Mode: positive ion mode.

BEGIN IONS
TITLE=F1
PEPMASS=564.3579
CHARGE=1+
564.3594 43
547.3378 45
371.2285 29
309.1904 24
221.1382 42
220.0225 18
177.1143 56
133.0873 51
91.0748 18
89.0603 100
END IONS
Ion formula C24H54NO13+; adduct and structure open. Likely class: Organooxygen compounds. Elutes at 1.2 min.
Peak formulas, by exact mass: m/z 564.3594 C24H54NO13+ (precursor); m/z 371.2285 C16H35O9+; m/z 309.1904 C14H29O7+; m/z 221.1382 C10H21O5+; m/z 220.0225 C7H8O8+•; m/z 177.1143 C11H15NO+•; m/z 133.0873 C6H13O3+; m/z 91.0748 C4H11O2+; m/z 89.0603 C4H9O2+

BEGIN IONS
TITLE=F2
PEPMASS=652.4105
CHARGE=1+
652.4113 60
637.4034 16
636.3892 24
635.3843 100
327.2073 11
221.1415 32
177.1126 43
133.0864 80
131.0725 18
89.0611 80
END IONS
Ion formula C28H62NO15+; adduct and structure open. Likely class: Organooxygen compounds. Elutes at 2.2 min.
Peak formulas, by exact mass: m/z 652.4113 C28H62NO15+ (precursor); m/z 635.3843 C28H59O15+ loss of NH3; m/z 221.1415 C13H19NO2+•; m/z 177.1126 C8H17O4+; m/z 133.0864 C6H13O3+

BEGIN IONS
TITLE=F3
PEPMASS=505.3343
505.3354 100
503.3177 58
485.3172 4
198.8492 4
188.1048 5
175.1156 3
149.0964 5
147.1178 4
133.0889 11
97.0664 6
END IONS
Not annotated. Elutes at 2.9 min.

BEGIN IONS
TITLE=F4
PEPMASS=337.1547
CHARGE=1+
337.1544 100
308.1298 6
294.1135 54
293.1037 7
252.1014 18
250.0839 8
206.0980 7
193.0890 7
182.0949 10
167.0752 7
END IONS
C20H21N2O3+; most likely C20H20N2O3 as [M+H]+. No structure assigned. Elutes at 3.0 min.
Peak formulas, by exact mass: m/z 337.1544 C20H21N2O3+ (precursor); m/z 308.1298 C19H18NO3+ loss of CH3N; m/z 294.1135 C18H16NO3+ loss of C2H5N; m/z 293.1037 C18H15NO3+•; m/z 252.1014 C16H14NO2+ loss of C4H7NO; m/z 206.0980 C15H12N+; m/z 193.0890 C14H11N+•; m/z 182.0949 C10H14O3+•

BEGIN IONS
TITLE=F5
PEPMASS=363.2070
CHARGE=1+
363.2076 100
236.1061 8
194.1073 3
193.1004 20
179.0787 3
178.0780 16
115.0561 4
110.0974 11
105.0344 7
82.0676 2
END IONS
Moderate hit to Solifenacin, O=C(OC1CN2CCC1CC2)N1CCc2ccccc2C1c1ccccc1; C23H26N2O2 as [M+H]+. The formula is firmer than the structure. Elutes at 3.1 min.
Peak formulas, by exact mass: m/z 363.2076 C23H27N2O2+ (precursor); m/z 236.1061 C16H14NO+; m/z 193.1004 C15H13+; m/z 178.0780 C14H10+•; m/z 110.0974 C7H12N+; m/z 105.0344 C7H5O+

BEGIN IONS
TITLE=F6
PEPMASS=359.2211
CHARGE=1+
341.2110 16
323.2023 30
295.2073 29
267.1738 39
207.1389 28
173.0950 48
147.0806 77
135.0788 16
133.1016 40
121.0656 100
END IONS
C22H31O4+; most likely C22H30O4 as [M+H]+. No structure assigned. Elutes at 3.3 min.
Peak formulas, by exact mass: m/z 341.2110 C22H29O3+ loss of H2O; m/z 323.2023 C22H27O2+ loss of 2 H2O; m/z 295.2073 C21H27O+ loss of CH2O2 + H2O; m/z 267.1738 C19H23O+ loss of C3H8O3; m/z 207.1389 C13H19O2+; m/z 147.0806 C10H11O+; m/z 133.1016 C10H13+; m/z 121.0656 C8H9O+

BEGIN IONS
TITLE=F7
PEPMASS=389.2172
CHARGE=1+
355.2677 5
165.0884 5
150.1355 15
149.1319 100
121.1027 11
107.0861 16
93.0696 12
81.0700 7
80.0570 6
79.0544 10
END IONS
C19H33O8+; most likely C19H32O8 as [M+H]+. No structure assigned. Likely class: Carboxylic acids and derivatives. Elutes at 3.5 min.
Peak formulas, by exact mass: m/z 149.1319 C11H17+; m/z 107.0861 C8H11+; m/z 93.0696 C7H9+; m/z 81.0700 C6H9+; m/z 79.0544 C6H7+

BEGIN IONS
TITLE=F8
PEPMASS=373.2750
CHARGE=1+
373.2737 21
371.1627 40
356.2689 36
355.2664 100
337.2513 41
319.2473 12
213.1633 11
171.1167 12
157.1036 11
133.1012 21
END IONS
Ion formula C24H37O3+; adduct and structure open. Likely class: Steroids and steroid derivatives. Elutes at 3.8 min.
Peak formulas, by exact mass: m/z 373.2737 C24H37O3+ (precursor); m/z 355.2664 C24H35O2+ loss of H2O; m/z 337.2513 C24H33O+ loss of 2 H2O; m/z 213.1633 C16H21+; m/z 171.1167 C13H15+; m/z 133.1012 C10H13+

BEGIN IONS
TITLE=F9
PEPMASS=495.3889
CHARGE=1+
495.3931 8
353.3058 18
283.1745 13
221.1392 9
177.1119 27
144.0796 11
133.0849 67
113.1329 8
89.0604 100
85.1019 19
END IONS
C26H55O8+; most likely C26H54O8 as [M+H]+. No structure assigned. Likely class: Organooxygen compounds. Elutes at 4.7 min.
Peak formulas, by exact mass: m/z 495.3931 C26H55O8+ (precursor); m/z 283.1745 C12H27O7+; m/z 221.1392 C10H21O5+; m/z 177.1119 C8H17O4+; m/z 113.1329 C8H17+; m/z 89.0604 C4H9O2+; m/z 85.1019 C6H13+
Candidates for C26H54O8 [M+H]+, with the chance of each: 0.49 Dodecylheptaglycol, CCCCCCCCCCCCOCCOCCOCCOCCOCCOCCOCCO; 0.51 not listed

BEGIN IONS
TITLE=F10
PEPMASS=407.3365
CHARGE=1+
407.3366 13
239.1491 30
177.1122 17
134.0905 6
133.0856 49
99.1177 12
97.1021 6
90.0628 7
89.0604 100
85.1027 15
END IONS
Level 3: C22H46O6 | [M+H]+ | Laureth-5 or isomer | CCCCCCCCCCCCOCCOCCOCCOCCOCCO Branching and double-bond position are not determined by this spectrum. Elutes at 4.7 min.
Peak formulas, by exact mass: m/z 407.3366 C22H47O6+ (precursor); m/z 239.1491 C10H23O6+; m/z 99.1177 C7H15+; m/z 97.1021 C7H13+

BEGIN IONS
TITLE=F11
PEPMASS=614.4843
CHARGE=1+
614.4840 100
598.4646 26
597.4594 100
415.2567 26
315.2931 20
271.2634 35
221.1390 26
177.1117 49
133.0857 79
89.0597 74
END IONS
Ion formula C31H68NO10+; adduct and structure open. Likely class: Organooxygen compounds. Elutes at 4.9 min.
Peak formulas, by exact mass: m/z 614.4840 C31H68NO10+ (precursor); m/z 597.4594 C31H65O10+ loss of NH3; m/z 415.2567 C18H39O10+; m/z 315.2931 C22H37N+•; m/z 271.2634 C17H35O2+; m/z 221.1390 C10H21O5+; m/z 177.1117 C8H17O4+; m/z 133.0857 C6H13O3+; m/z 89.0597 C4H9O2+

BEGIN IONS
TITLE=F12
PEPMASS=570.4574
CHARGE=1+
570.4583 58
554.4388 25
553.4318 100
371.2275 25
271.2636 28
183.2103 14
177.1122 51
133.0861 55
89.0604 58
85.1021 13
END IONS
C29H64NO9+; most likely C29H60O9 as [M+NH4]+. No structure assigned. Likely class: Organooxygen compounds. Elutes at 4.9 min.
Peak formulas, by exact mass: m/z 570.4583 C29H64NO9+ (precursor); m/z 553.4318 C29H61O9+ loss of NH3; m/z 371.2275 C16H35O9+; m/z 271.2636 C17H35O2+; m/z 183.2103 C13H27+; m/z 177.1122 C8H17O4+; m/z 133.0861 C6H13O3+; m/z 89.0604 C4H9O2+; m/z 85.1021 C6H13+
Candidates for C29H60O9 [M+NH4]+, with the chance of each: 0.33 CCCCCCCCCCCCCOCCOCCOCCOCCOCCOCCOCCOCCO; 0.07 CC(C)CCCCCCCCCCOCCOCCOCCOCCOCCOCCOCCOCCO; 0.60 not listed

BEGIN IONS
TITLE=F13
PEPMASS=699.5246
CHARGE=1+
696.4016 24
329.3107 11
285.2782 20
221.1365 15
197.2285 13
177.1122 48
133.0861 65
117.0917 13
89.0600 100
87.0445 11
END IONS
C36H75O12+; most likely C36H74O12 as [M+H]+. No structure assigned. Likely class: Organooxygen compounds. Elutes at 5.1 min.
Peak formulas, by exact mass: m/z 285.2782 C18H37O2+; m/z 177.1122 C8H17O4+; m/z 133.0861 C6H13O3+; m/z 117.0917 C6H13O2+; m/z 89.0600 C4H9O2+; m/z 87.0445 C4H7O2+
Candidates for C36H74O12 [M+H]+, with the chance of each: 0.47 CCCCCCCCCCCCCCOCCOCCOCCOCCOCCOCCOCCOCCOCCOCCOCCO; 0.53 not listed

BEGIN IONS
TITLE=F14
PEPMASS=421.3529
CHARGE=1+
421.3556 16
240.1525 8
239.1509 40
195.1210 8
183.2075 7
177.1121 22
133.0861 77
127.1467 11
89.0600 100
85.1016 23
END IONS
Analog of Laureth-5 (CCCCCCCCCCCCOCCOCCOCCOCCOCCO); mass difference +14.0157, +CH2. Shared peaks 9, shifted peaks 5. Likely C23H48O6, observed as [M+H]+. Probably one more CH2 (methylated form or homolog); the site is not known. The scaffold is a hypothesis. Elutes at 5.1 min.
Peak formulas, by exact mass: m/z 421.3556 C23H49O6+ (precursor); m/z 239.1509 C10H23O6+; m/z 85.1016 C6H13+

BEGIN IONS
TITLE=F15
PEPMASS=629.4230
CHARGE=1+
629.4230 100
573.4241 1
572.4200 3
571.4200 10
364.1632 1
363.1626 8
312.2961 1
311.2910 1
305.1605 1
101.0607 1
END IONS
C32H62NaO10+; most likely C32H62O10 as [M+Na]+. No structure assigned. Elutes at 6.3 min.
Peak formulas, by exact mass: m/z 629.4230 C32H62NaO10+ (precursor); m/z 363.1626 C14H28NaO9+; m/z 305.1605 C14H25O7+; m/z 101.0607 C5H9O2+
Candidates for C32H62O10 [M+Na]+, with the chance of each: 0.51 CCCCCCCCCCCCCCCCCC(=O)OCCOCCOCCOCCOCCOCCOCC(=O)O; 0.49 not listed

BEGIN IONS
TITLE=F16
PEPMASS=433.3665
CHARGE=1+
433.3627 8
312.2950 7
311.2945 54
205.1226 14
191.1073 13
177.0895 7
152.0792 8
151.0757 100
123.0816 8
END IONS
Ion formula probably C28H49O3+. Elutes at 6.8 min.
Peak formulas, by exact mass: m/z 311.2945 C20H39O2+; m/z 205.1226 C13H17O2+; m/z 191.1073 C12H15O2+; m/z 151.0757 C9H11O2+; m/z 123.0816 C8H11O+
Candidates for C28H48O3 [M+H]+, with the chance of each: 0.12 13'-Hydroxy-gamma-tocopherol, Cc1c(O)cc2c(c1C)OC(C)(CCCC(C)CCCC(C)CCCC(C)CO)CC2; 0.06 CC1=C(C)C2(O)OC(C)(CCCC(C)CCCC(C)CCCC(C)C)CCC2=CC1=O; 0.06 beta-Tocopheryl quinone, CC1=CC(=O)C(C)=C(CCC(C)(O)CCCC(C)CCCC(C)CCCC(C)C)C1=O; 0.05 Cc1cc(O)c(C)c2c1OC(C)(CCCC(C)CCCC(C)CCCC(C)CO)CC2 (in silico); 0.71 not listed

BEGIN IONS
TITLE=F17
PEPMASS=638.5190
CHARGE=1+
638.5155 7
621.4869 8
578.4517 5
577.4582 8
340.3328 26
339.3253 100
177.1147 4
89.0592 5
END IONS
C34H72NO9+; most likely C34H68O9 as [M+NH4]+. No structure assigned. Elutes at 7.1 min.
Peak formulas, by exact mass: m/z 638.5155 C34H72NO9+ (precursor); m/z 339.3253 C22H43O2+
Candidates for C34H68O9 [M+NH4]+, with the chance of each: 0.18 CCCCCCCCCCCCCCCCCCCC(=O)OCCOCCOCCOCCOCCOCCOCCO (in silico); 0.07 CCCCCCCCC=CCCCCCCCCOCCOCCOCCOCCOCCOCCOCCOCCO; 0.75 not listed

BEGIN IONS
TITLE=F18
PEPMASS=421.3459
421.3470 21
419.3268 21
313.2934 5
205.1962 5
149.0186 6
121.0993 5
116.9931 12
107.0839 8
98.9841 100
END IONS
No confident match or formula. Elutes at 7.5 min.

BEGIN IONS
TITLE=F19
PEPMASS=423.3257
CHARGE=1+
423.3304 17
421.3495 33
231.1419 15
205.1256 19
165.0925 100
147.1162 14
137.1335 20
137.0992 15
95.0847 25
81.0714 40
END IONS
Ion formula C29H43O2+; adduct and structure open. Likely class: Prenol lipids. Elutes at 8.0 min.
Peak formulas, by exact mass: m/z 423.3304 C29H43O2+ (precursor); m/z 165.0925 C10H13O2+; m/z 147.1162 C11H15+; m/z 137.1335 C10H17+; m/z 95.0847 C7H11+
Candidates, with the chance of each: 0.30 Vatiquinone, CC(C)=CCCC(C)=CCCC(C)=CCCC(C)(O)CCC1=C(C)C(=O)C(C)=C(C)C1=O as [M+H-H2O]+; 0.10 CC(C)=CCCC(C)=CC=CC(C)=CCCC1(C)CCc2c(C)c(O)c(C)c(C)c2O1 as [M+H]+; 0.60 not listed

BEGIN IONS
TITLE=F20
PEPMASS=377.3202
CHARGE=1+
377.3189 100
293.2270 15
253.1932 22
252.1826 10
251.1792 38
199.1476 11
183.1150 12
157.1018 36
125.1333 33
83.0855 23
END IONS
Ion formula C28H41+; adduct and structure open. Likely class: Steroids and steroid derivatives. Elutes at 8.6 min.
Peak formulas, by exact mass: m/z 377.3189 C28H41+ (precursor); m/z 293.2270 C22H29+ loss of C6H12; m/z 251.1792 C19H23+; m/z 199.1476 C15H19+; m/z 157.1018 C12H13+; m/z 125.1333 C9H17+; m/z 83.0855 C6H11+

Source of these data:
Organism or sample type: Homo sapiens
Instrument: maXis
Material: feces (swab extract)
Extract: 90% ethanol
Project: AMG 500 09202016
